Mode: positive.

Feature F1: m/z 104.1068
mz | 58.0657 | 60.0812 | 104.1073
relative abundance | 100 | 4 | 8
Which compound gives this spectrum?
Composition C5H14NO+; not identified further. May be an in-source fragment. Estimated probability 1.00. Observed at 10.3 min. Collision energy 53.
Peaks:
- m/z 104.1073 C5H14NO+ precursor
- m/z 58.0657 C3H8N+ loss of C2H6O

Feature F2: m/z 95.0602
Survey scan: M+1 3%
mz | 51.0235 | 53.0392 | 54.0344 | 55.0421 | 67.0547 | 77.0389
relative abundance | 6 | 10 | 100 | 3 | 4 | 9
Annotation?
Composition C5H7N2+; not identified further. Estimated probability 0.98. Observed at 10.0 min. Collision energy 53.
Peaks:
- m/z 54.0344 C3H4N+ loss of C2H3N
- m/z 53.0392 C4H5+ loss of CH2N2
- m/z 51.0235 C4H3+ loss of CH4N2

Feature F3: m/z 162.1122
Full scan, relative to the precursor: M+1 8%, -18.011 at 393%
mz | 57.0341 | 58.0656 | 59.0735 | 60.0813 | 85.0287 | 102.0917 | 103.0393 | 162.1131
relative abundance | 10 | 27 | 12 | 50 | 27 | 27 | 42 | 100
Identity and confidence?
Composition C7H16NO3+; not identified further. Estimated probability 1.00. Observed at 10.5 min. Collision energy 53.
Peaks:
- m/z 162.1131 C7H16NO3+ precursor
- m/z 103.0393 C4H7O3+ loss of C3H9N
- m/z 102.0917 C5H12NO+ loss of C2H4O2
- m/z 85.0287 C4H5O2+ loss of C3H11NO
- m/z 60.0813 C3H10N+ loss of C4H6O3
- m/z 58.0656 C3H8N+ loss of C4H8O3
- m/z 57.0341 C3H5O+ loss of C4H11NO2

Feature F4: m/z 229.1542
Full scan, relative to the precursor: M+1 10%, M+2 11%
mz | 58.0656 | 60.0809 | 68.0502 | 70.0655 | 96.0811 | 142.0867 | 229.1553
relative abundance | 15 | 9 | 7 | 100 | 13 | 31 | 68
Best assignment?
Composition C11H21N2O3+; not identified further. Class: Carboxylic acids and derivatives. Estimated probability 0.99. Observed at 10.6 min. Collision energy 53.
Peaks:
- m/z 229.1553 C11H21N2O3+ precursor
- m/z 142.0867 C7H12NO2+ loss of C4H9NO
- m/z 96.0811 C6H10N+ loss of C5H11NO3
- m/z 70.0655 C4H8N+ loss of C7H13NO3
- m/z 68.0502 C4H6N+ loss of C7H15NO3
- m/z 60.0809 C3H10N+ loss of C8H11NO3
- m/z 58.0656 C3H8N+ loss of C8H13NO3
Candidates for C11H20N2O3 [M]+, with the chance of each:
- Tmap, CC(C(=O)N1CCCC1C(=O)[O-])[N+](C)(C)C 30%
- none of these 70%

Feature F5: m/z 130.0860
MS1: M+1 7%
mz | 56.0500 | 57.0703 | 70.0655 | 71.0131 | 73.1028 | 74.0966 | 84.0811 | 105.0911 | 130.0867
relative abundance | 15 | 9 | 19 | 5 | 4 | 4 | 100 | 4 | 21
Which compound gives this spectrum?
Likely formula C6H11NO2 ([M+H]+, ion C6H12NO2+). Estimated probability 0.97. Observed at 10.4 min. Collision energy 53.
Peaks:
- m/z 130.0867 C6H12NO2+ precursor
- m/z 84.0811 C5H10N+ loss of CH2O2
- m/z 71.0131 C3H3O2+ loss of C3H9N
- m/z 70.0655 C4H8N+ loss of C2H4O2
- m/z 57.0703 C4H9+ loss of C2H3NO2
- m/z 56.0500 C3H6N+ loss of C3H6O2
Candidates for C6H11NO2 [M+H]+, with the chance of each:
- Pipecolic acid, O=C(O)C1CCCCN1 17%
- 2-iminohexanoic acid, CCCCC(=N)C(=O)O 4%
- none of these 79%

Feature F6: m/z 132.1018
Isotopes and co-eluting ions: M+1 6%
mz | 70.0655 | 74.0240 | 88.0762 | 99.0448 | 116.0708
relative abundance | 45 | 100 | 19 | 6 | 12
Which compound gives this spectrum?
Likely formula C6H13NO2 ([M+H]+, ion C6H14NO2+). Estimated probability 0.96. Observed at 10.5 min. Collision energy 53.
Peaks:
- m/z 116.0708 C5H10NO2+ loss of CH4
- m/z 88.0762 C4H10NO+ loss of C2H4O
- m/z 74.0240 C2H4NO2+ loss of C4H10
- m/z 70.0655 C4H8N+ loss of C2H6O2
Candidates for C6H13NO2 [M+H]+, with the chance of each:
- Leucine, CC(C)CC(N)C(=O)O 15%
- none of these 85%

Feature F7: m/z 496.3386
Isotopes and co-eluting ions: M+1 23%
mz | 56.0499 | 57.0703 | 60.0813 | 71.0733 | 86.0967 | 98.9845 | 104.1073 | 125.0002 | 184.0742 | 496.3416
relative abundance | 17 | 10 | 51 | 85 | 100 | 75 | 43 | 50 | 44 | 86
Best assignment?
lysophosphatidylcholine; LPC 16:0; C24H50NO7P; [M+H]+. Branching and the place of the chain on the backbone are not determined. Observed at 10.3 min. Collision energy 53.
Peaks:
- m/z 496.3416 C24H51NO7P+ precursor
- m/z 184.0742 C5H15NO4P+
- m/z 125.0002 C2H6O4P+
- m/z 104.1073 C5H14NO+
- m/z 98.9845 H4O4P+
- m/z 86.0967 C5H12N+
- m/z 60.0813 C3H10N+
- m/z 57.0703 C4H9+
- m/z 56.0499 C3H6N+

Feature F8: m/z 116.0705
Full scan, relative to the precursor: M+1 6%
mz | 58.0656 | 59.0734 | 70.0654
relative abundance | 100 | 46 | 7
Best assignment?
Composition C5H10NO2+; not identified further. Estimated probability 1.00. Observed at 10.3 min. Collision energy 53.
Peaks:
- m/z 70.0654 C4H8N+ loss of CH2O2
- m/z 58.0656 C3H8N+ loss of C2H2O2
Candidates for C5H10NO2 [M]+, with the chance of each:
- C[N+](C)(C)C(=O)C=O (in silico) 9%
- C[N+](C)(C)C1OC1=O (in silico) 3%
- none of these 88%

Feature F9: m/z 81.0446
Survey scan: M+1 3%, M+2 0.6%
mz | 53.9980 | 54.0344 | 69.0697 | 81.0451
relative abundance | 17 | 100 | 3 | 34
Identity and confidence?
Likely formula C4H4N2 ([M+H]+, ion C4H5N2+). Estimated probability 0.95. Observed at 10.4 min. Collision energy 53.
Peaks:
- m/z 81.0451 C4H5N2+ precursor
- m/z 54.0344 C3H4N+ loss of HCN
Candidates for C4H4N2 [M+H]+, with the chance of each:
- Pyrimidine, c1cncnc1 30%
- Pyrazine, c1cnccn1 28%
- Pyridazine, c1ccnnc1 9%
- none of these 33%

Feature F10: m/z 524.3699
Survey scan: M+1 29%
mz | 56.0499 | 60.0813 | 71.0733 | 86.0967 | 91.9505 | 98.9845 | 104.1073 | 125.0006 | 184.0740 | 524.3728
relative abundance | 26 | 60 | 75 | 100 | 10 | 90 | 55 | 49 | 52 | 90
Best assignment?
Level 3: LPC 18:0 | C26H54NO7P | [M+H]+. The spectrum gives chain length, not branching or attachment site. Observed at 10.4 min. Collision energy 53.
Peaks:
- m/z 524.3728 C26H55NO7P+ precursor
- m/z 184.0740 C5H15NO4P+
- m/z 125.0006 C2H6O4P+
- m/z 104.1073 C5H14NO+
- m/z 98.9845 H4O4P+
- m/z 86.0967 C5H12N+
- m/z 60.0813 C3H10N+
- m/z 56.0499 C3H6N+

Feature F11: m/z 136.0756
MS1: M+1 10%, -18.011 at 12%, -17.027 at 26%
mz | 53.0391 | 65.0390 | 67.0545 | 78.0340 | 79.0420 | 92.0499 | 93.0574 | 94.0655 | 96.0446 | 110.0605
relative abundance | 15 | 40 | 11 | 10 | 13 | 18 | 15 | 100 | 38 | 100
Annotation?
Composition C8H10NO+; not identified further. May be an in-source fragment. Estimated probability 1.00. Observed at 10.0 min. Collision energy 53.
Peaks:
- m/z 110.0605 C6H8NO+ loss of C2H2
- m/z 96.0446 C5H6NO+ loss of C3H4
- m/z 94.0655 C6H8N+ loss of C2H2O
- m/z 93.0574 C6H7N+•
- m/z 92.0499 C6H6N+ loss of C2H4O
- m/z 79.0420 C5H5N+•
- m/z 78.0340 C5H4N+ loss of C3H6O
- m/z 67.0545 C5H7+ loss of C3H3NO
- m/z 65.0390 C5H5+ loss of C3H5NO
- m/z 53.0391 C4H5+ loss of C4H5NO

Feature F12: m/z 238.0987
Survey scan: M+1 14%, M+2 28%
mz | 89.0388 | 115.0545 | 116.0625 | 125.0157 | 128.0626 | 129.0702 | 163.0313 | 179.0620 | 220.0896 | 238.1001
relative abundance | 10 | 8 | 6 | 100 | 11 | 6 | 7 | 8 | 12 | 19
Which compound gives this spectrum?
Level 3: C13H16ClNO | [M+H]+ | Ketamine or isomer | CNC1(c2ccccc2Cl)CCCCC1=O. Observed at 10.3 min. Collision energy 53.
Peaks:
- m/z 238.1001 C13H17ClNO+ precursor
- m/z 163.0313 C10H8Cl+ loss of C3H9NO
- m/z 129.0702 C10H9+ loss of C3H8ClNO
- m/z 128.0626 C10H8+•
- m/z 125.0157 C7H6Cl+ loss of C6H11NO
- m/z 115.0545 C9H7+ loss of C4H10ClNO
- m/z 89.0388 C7H5+ loss of C6H12ClNO

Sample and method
Organism or sample type: Rattus norvegicus
Instrument: Thermo Q Exactive Orbitrap
Preparation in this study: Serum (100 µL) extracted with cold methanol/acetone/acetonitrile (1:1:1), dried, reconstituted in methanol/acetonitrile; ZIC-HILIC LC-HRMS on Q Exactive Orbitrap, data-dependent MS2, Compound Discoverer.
Sample metadata: treatment: vehicle (saline); health: control (group housed); time: 3 weeks treatment; material: serum; group: Control
Data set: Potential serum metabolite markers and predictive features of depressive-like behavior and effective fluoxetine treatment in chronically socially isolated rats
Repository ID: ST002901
